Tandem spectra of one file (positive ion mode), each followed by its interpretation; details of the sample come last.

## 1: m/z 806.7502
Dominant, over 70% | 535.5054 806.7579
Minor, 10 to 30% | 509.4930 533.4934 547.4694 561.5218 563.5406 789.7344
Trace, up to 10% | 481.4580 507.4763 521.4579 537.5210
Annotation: Best ion formula, uncertain: C51H100NO5+. RT = 10.5 min

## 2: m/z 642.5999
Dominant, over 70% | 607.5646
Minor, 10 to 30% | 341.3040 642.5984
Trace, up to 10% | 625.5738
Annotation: Best ion formula, uncertain: C39H80NO5+. RT = 8.8 min

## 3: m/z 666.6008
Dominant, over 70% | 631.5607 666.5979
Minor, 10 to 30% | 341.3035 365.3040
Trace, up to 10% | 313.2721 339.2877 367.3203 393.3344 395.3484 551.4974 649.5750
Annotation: C41H80NO5+; most likely C41H76O5 as [M+NH4]+. No structure assigned. Likely class: Glycerolipids. RT = 8.5 min

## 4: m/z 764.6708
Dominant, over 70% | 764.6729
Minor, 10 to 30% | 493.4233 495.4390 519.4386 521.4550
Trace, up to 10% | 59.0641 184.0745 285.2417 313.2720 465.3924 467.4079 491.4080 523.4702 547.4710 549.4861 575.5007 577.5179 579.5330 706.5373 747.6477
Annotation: [M+NH4]+ of TG 44:2, C47H86O6 (rule-based lipid annotation). RT = 9.6 min

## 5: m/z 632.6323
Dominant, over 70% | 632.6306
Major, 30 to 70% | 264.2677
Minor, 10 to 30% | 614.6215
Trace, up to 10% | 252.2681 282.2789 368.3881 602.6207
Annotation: The ion is C42H82NO2+. Likely class: Sphingolipids. RT = 8.8 min

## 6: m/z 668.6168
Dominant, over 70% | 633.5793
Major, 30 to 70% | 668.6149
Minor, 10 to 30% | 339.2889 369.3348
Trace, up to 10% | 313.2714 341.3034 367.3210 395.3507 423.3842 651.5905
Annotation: C41H82NO5+; most likely C41H78O5 as [M+NH4]+. No structure assigned. RT = 8.8 min

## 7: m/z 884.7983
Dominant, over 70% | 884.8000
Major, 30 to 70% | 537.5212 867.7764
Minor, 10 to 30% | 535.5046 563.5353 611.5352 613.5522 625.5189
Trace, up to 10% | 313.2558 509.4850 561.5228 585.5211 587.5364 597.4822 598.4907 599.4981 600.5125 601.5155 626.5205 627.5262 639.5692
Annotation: C57H106NO5+; most likely C57H102O5 as [M+NH4]+. No structure assigned. RT = 10.6 min

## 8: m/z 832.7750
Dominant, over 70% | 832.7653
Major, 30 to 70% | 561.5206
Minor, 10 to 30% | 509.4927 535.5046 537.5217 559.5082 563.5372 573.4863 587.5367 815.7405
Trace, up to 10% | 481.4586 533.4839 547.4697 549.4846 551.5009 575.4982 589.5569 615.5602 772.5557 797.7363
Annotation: Precursor ion composition C53H102NO5+; no structure assigned. RT = 10.5 min

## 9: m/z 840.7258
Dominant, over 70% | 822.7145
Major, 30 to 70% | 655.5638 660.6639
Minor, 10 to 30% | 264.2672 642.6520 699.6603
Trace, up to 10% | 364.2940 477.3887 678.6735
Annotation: C50H98NO8+; most likely C50H97NO8 as [M+H]+. No structure assigned. Likely class: Sphingolipids. RT = 8.8 min

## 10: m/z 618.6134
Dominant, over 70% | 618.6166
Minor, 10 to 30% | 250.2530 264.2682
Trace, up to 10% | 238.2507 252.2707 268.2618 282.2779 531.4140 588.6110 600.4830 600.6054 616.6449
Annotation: The ion is C41H80NO2+. RT = 8.7 min

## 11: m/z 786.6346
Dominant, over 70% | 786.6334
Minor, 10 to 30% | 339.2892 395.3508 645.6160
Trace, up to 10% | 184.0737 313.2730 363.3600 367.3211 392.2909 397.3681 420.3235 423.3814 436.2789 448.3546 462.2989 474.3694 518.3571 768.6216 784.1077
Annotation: The ion is C45H89NO7P+. RT = 8.5 min

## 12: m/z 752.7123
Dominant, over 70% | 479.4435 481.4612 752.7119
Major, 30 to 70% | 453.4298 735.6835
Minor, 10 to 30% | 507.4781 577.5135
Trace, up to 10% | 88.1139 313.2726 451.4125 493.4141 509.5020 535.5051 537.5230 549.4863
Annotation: The ion is C47H94NO5+. RT = 10.2 min

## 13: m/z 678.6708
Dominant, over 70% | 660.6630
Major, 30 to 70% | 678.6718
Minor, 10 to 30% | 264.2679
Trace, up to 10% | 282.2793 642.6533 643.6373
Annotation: The ion is C44H88NO3+. Likely class: Sphingolipids. RT = 9.3 min

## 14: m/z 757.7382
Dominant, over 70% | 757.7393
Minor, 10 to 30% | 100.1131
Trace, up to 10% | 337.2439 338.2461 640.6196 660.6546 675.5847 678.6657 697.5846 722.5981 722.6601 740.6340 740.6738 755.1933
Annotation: No confident match or formula. RT = 9.2 min

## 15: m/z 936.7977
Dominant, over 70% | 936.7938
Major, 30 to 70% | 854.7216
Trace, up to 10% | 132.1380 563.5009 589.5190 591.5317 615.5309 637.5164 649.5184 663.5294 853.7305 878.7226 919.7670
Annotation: The ion is C60H106NO6+. RT = 10.3 min

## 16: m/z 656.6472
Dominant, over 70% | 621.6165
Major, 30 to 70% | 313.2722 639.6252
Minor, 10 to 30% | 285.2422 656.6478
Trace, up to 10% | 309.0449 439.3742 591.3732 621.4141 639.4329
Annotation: Best ion formula, uncertain: C41H86NO4+. RT = 9.6 min

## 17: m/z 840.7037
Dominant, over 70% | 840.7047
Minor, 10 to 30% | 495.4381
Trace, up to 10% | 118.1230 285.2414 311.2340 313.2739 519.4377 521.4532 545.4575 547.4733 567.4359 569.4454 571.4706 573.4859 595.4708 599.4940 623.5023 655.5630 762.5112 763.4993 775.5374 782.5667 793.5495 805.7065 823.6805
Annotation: [M+NH4]+ of TG 50:6, C53H90O6 (rule-based lipid annotation). Only the total of carbons and double bonds is known. RT = 9.7 min

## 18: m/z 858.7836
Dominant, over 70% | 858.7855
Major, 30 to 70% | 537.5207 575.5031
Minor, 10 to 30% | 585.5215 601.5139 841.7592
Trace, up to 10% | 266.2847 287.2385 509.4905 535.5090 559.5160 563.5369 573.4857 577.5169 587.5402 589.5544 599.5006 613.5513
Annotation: Best ion formula, uncertain: C55H104NO5+. RT = 10.6 min

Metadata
Source: Homo sapiens
Run details: genotype: scrambled shRNA control; strain: GSC 8-11; material: cultured cells
Project: Metabolomics Workbench ST000819 - GNPS - Looking for changes in lipid levels with knock out of ACADM (shACADM) (part II)
